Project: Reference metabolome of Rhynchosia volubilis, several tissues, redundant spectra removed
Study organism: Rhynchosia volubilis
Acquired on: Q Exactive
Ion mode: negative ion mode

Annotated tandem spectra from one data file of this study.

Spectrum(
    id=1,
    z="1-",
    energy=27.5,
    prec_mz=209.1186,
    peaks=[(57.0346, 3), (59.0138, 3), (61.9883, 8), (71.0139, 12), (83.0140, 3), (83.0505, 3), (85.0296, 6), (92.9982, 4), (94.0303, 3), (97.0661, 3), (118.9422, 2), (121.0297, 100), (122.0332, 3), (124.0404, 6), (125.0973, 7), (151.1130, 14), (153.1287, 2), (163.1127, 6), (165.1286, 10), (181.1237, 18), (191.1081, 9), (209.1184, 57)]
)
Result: The ion is C12H17O3-. (p = 1.00).
Peak assignments: 71.0139: C3H3O2- | 85.0296: C4H5O2- | 121.0297: C7H5O2- | 125.0973: C8H13O- | 151.1130: C10H15O- | 163.1127: C11H15O- | 165.1286: C11H17O- | 181.1237: C11H17O2- | 191.1081: C12H15O2- | 209.1184: C12H17O3- precursor

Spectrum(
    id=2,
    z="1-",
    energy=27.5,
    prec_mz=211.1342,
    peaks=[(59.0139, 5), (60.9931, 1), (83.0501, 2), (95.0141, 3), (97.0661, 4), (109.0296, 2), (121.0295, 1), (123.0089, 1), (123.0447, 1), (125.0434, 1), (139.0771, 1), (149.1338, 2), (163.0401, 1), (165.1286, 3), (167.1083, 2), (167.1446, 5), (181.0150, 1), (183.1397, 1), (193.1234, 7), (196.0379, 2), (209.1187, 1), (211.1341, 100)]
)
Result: The ion is C12H19O3-. (p = 1.00).
Peak assignments: 59.0139: C2H3O2- | 60.9931: CHO3- | 83.0501: C5H7O- | 95.0141: C5H3O2- | 97.0661: C6H9O- | 109.0296: C6H5O2- | 123.0447: C7H7O2- | 139.0771: C8H11O2- | 149.1338: C11H17- | 165.1286: C11H17O- | 167.1083: C10H15O2- | 167.1446: C11H19O- | 183.1397: C11H19O2- | 193.1234: C12H17O2- | 211.1341: C12H19O3- precursor

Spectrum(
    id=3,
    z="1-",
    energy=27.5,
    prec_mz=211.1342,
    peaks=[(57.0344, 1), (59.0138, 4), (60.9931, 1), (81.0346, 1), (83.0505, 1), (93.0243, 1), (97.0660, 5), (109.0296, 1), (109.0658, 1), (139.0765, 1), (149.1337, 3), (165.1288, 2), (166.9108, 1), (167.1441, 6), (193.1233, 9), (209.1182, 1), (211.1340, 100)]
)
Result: The ion is C12H19O3-. (p = 1.00).
Peak assignments: 57.0344: C3H5O- | 59.0138: C2H3O2- | 60.9931: CHO3- | 81.0346: C5H5O- | 83.0505: C5H7O- | 97.0660: C6H9O- | 109.0296: C6H5O2- | 109.0658: C7H9O- | 139.0765: C8H11O2- | 149.1337: C11H17- | 165.1288: C11H17O- | 167.1441: C11H19O- | 193.1233: C12H17O2- | 211.1340: C12H19O3- precursor

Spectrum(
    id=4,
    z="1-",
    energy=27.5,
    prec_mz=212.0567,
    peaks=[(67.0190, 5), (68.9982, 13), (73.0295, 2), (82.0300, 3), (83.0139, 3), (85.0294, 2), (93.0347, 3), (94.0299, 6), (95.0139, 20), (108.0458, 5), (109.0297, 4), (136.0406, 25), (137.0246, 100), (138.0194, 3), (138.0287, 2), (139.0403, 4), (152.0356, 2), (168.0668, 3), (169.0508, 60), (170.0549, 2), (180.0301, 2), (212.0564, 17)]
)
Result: C9H10NO5-; most likely C9H11NO5 as [M-H]-. No structure assigned. (p = 0.96).
Peak assignments: 67.0190: C4H3O- | 68.9982: C3HO2- | 94.0299: C5H4NO- | 95.0139: C5H3O2- | 108.0458: C6H6NO- | 136.0406: C7H6NO2- | 137.0246: C7H5O3- | 169.0508: C8H9O4- | 212.0564: C9H10NO5- precursor

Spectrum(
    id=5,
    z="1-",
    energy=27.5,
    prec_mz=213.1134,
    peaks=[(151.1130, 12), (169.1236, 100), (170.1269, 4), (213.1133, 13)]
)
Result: C11H17O4-; most likely C11H18O4 as [M-H]-. No structure assigned. (p = 1.00).
Peak assignments: 151.1130: C10H15O- | 169.1236: C10H17O2- | 213.1133: C11H17O4- precursor

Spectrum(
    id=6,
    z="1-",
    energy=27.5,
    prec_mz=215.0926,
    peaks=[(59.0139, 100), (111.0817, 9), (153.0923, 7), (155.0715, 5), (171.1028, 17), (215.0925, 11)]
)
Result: C10H15O5-; most likely C10H16O5 as [M-H]-. No structure assigned. (p = 0.98).
Peak assignments: 59.0139: C2H3O2- | 111.0817: C7H11O- | 153.0923: C9H13O2- | 155.0715: C8H11O3- | 171.1028: C9H15O3- | 215.0925: C10H15O5- precursor

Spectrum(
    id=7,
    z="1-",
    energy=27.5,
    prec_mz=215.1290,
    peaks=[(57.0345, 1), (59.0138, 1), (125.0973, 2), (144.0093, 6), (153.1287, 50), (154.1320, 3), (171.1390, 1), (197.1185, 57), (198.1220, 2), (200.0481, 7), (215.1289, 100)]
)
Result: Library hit: Undecanedioic acid; C11H20O4; [M-H]-; O=C(O)CCCCCCCCCC(=O)O. (Fatty Acyls).
Peak assignments: 57.0345: C3H5O- | 125.0973: C8H13O- | 153.1287: C10H17O- | 171.1390: C10H19O2- | 197.1185: C11H17O3- | 215.1289: C11H19O4- precursor

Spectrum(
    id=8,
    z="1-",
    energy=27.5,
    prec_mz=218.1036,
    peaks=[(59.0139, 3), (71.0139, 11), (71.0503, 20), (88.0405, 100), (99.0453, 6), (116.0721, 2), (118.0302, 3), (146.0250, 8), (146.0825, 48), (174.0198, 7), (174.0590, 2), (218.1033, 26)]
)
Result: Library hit: pantothenic acid; C9H17NO5; [M-H]-; CC(C)(CO)C(O)C(=O)NCCC(=O)O. No standard was run, so an isomer is possible. Compound class: Organic oxygen compounds / Organooxygen compounds.
Peak assignments: 59.0139: C2H3O2- acetate or sugar cross-ring ion | 71.0139: C3H3O2- | 71.0503: C4H7O- (piece *C(C)(C)CO) | 88.0405: C3H6NO2- | 99.0453: C5H7O2- | 116.0721: C5H10NO2- | 146.0825: C6H12NO3- (piece *NC(=O)C(O)C(C)(C)CO) | 218.1033: C9H16NO5- precursor

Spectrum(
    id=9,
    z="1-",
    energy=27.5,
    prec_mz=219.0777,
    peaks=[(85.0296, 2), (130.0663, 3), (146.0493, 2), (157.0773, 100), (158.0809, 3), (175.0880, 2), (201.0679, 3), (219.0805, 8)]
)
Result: C11H11N2O3-; most likely C11H12N2O3 as [M-H]-. No structure assigned. (p = 0.98).
Peak assignments: 157.0773: C10H9N2- | 219.0805: C11H11N2O3- precursor
Structure candidates for C11H12N2O3 [M-H]-, most likely first: O=C(O)C1CC2(O)c3ccccc3NC2N1, p=30% | Oxindolylalanine, NC(CC1C(=O)Nc2ccccc21)C(=O)O, p=20% | O=C(O)C1CC2c3ccccc3NOC2N1, p=6% | none of these, p=44%

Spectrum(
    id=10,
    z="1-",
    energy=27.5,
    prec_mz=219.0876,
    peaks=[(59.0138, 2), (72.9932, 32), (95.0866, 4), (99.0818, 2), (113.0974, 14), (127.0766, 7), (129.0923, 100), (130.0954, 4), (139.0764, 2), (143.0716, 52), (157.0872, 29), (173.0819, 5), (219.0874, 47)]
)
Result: C9H15O6-; most likely C9H16O6 as [M-H]-. No structure assigned. (p = 1.00).
Peak assignments: 72.9932: C2HO3- | 113.0974: C7H13O- | 127.0766: C7H11O2- | 129.0923: C7H13O2- | 143.0716: C7H11O3- | 157.0872: C8H13O3- | 173.0819: C8H13O4- | 219.0874: C9H15O6- precursor

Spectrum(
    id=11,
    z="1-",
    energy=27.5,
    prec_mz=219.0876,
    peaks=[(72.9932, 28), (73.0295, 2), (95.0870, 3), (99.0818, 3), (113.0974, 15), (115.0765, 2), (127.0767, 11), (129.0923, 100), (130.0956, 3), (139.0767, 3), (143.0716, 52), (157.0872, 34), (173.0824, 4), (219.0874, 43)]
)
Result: C9H15O6-; most likely C9H16O6 as [M-H]-. No structure assigned. (p = 1.00).
Peak assignments: 72.9932: C2HO3- | 113.0974: C7H13O- | 127.0767: C7H11O2- | 129.0923: C7H13O2- | 143.0716: C7H11O3- | 157.0872: C8H13O3- | 173.0824: C8H13O4- | 219.0874: C9H15O6- precursor

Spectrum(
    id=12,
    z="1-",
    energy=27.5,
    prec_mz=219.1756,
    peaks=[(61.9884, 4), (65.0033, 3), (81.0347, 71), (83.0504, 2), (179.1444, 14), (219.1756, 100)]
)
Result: C15H23O-; most likely C15H24O as [M-H]-. No structure assigned. (p = 0.71).
Peak assignments: 65.0033: C4HO- | 81.0347: C5H5O- | 179.1444: C12H19O- | 219.1756: C15H23O- precursor

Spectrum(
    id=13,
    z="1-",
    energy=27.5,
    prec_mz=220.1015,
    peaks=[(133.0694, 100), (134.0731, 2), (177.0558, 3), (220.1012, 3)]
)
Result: The ion is C9H18NO3S-. Class: Carboxylic acids and derivatives. (p = 1.00).
Peak assignments: 133.0694: C6H13OS- | 220.1012: C9H18NO3S- precursor

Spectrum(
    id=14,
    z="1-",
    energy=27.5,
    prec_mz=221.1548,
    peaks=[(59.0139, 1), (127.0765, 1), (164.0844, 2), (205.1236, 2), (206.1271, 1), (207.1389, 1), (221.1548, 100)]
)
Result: The ion is C14H21O2-. Class: Benzene and substituted derivatives. (p = 1.00).
Peak assignments: 59.0139: C2H3O2- | 127.0765: C7H11O2- | 164.0844: C10H12O2-• | 205.1236: C13H17O2- | 207.1389: C13H19O2- | 221.1548: C14H21O2- precursor

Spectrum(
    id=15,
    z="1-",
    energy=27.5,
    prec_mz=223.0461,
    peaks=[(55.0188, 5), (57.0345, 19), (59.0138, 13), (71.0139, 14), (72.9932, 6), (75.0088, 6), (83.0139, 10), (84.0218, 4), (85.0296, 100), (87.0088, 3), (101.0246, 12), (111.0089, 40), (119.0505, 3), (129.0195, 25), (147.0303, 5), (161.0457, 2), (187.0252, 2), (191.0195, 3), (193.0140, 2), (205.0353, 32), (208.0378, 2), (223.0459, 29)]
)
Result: C7H11O8-; most likely C7H12O8 as [M-H]-. No structure assigned. Class: Organooxygen compounds. (p = 1.00).
Peak assignments: 55.0188: C3H3O- | 57.0345: C3H5O- | 59.0138: C2H3O2- | 71.0139: C3H3O2- | 72.9932: C2HO3- | 75.0088: C2H3O3- | 83.0139: C4H3O2- | 85.0296: C4H5O2- | 101.0246: C4H5O3- | 111.0089: C5H3O3- | 129.0195: C5H5O4- | 147.0303: C5H7O5- | 205.0353: C7H9O7- | 223.0459: C7H11O8- precursor
Structure candidates for C7H12O8 [M-H]-, most likely first: 2,3,5-trihydroxy-4-methoxyhexanedioic acid, COC(C(O)C(=O)O)C(O)C(O)C(=O)O, p=40% | 2,3,5,6-tetrahydroxyheptanedioic acid, O=C(O)C(O)C(O)CC(O)C(O)C(=O)O, p=5% | 2,3,4,5-tetrahydroxy-3-methylhexanedioic acid, CC(O)(C(O)C(=O)O)C(O)C(O)C(=O)O, p=4% | 2,3,4,5-tetrahydroxy-2-methylhexanedioic acid, CC(O)(C(=O)O)C(O)C(O)C(O)C(=O)O, p=3% | none of these, p=48%

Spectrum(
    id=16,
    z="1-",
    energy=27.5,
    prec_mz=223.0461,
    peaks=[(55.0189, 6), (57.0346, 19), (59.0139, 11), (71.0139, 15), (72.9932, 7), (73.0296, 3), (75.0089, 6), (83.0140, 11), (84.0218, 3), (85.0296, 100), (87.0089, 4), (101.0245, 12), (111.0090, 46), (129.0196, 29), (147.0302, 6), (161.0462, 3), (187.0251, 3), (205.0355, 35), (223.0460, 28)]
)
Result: C7H11O8-; most likely C7H12O8 as [M-H]-. No structure assigned. Class: Organooxygen compounds. (p = 1.00).
Peak assignments: 55.0189: C3H3O- | 57.0346: C3H5O- | 59.0139: C2H3O2- | 71.0139: C3H3O2- | 72.9932: C2HO3- | 75.0089: C2H3O3- | 83.0140: C4H3O2- | 85.0296: C4H5O2- | 101.0245: C4H5O3- | 111.0090: C5H3O3- | 129.0196: C5H5O4- | 147.0302: C5H7O5- | 205.0355: C7H9O7- | 223.0460: C7H11O8- precursor
Structure candidates for C7H12O8 [M-H]-, most likely first: 2,3,5-trihydroxy-4-methoxyhexanedioic acid, COC(C(O)C(=O)O)C(O)C(O)C(=O)O, p=40% | 2,3,5,6-tetrahydroxyheptanedioic acid, O=C(O)C(O)C(O)CC(O)C(O)C(=O)O, p=5% | 2,3,4,5-tetrahydroxy-3-methylhexanedioic acid, CC(O)(C(O)C(=O)O)C(O)C(O)C(=O)O, p=4% | 2,3,4,5-tetrahydroxy-2-methylhexanedioic acid, CC(O)(C(=O)O)C(O)C(O)C(O)C(=O)O, p=3% | none of these, p=48%

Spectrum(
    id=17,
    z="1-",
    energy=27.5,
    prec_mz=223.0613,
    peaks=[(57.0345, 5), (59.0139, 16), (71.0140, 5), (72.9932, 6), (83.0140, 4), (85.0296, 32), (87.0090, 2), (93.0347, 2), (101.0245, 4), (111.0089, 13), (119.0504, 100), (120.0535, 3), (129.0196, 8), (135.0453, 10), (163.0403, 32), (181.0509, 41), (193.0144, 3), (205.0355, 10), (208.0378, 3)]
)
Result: The ion is C11H11O5-. (p = 1.00).
Peak assignments: 57.0345: C3H5O- | 59.0139: C2H3O2- | 71.0140: C3H3O2- | 72.9932: C2HO3- | 85.0296: C4H5O2- | 111.0089: C5H3O3- | 119.0504: C8H7O- | 129.0196: C5H5O4- | 135.0453: C8H7O2- | 163.0403: C9H7O3- | 181.0509: C9H9O4-

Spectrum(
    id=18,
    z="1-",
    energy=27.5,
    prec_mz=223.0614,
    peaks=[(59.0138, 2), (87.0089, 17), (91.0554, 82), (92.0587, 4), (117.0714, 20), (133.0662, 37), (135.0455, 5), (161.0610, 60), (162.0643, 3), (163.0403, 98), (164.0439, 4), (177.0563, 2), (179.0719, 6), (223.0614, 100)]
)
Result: The ion is C11H11O5-. (p = 1.00).
Peak assignments: 87.0089: C3H3O3- | 91.0554: C7H7- | 117.0714: C9H9- | 133.0662: C9H9O- | 135.0455: C8H7O2- | 161.0610: C10H9O2- | 163.0403: C9H7O3- | 179.0719: C10H11O3- | 223.0614: C11H11O5- precursor

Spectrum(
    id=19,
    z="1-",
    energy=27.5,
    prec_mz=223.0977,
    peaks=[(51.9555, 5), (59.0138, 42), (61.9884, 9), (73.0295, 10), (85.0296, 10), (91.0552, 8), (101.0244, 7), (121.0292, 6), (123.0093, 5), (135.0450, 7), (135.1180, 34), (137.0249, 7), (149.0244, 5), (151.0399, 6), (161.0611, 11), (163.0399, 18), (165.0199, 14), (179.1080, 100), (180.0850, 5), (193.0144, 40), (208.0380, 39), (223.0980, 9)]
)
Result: C12H15O4-; most likely C12H16O4 as [M-H]-. No structure assigned. (p = 0.98).
Peak assignments: 59.0138: C2H3O2- | 73.0295: C3H5O2- | 85.0296: C4H5O2- | 91.0552: C7H7- | 101.0244: C4H5O3- | 121.0292: C7H5O2- | 135.0450: C8H7O2- | 135.1180: C10H15- | 137.0249: C7H5O3- | 149.0244: C8H5O3- | 151.0399: C8H7O3- | 161.0611: C10H9O2- | 163.0399: C9H7O3- | 165.0199: C8H5O4- | 179.1080: C11H15O2- | 223.0980: C12H15O4- precursor

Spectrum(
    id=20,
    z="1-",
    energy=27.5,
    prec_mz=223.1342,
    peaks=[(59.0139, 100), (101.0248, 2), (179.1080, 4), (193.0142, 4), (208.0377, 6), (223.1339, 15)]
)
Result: The ion is C13H19O3-. (p = 1.00).
Peak assignments: 59.0139: C2H3O2- | 179.1080: C11H15O2- | 223.1339: C13H19O3- precursor
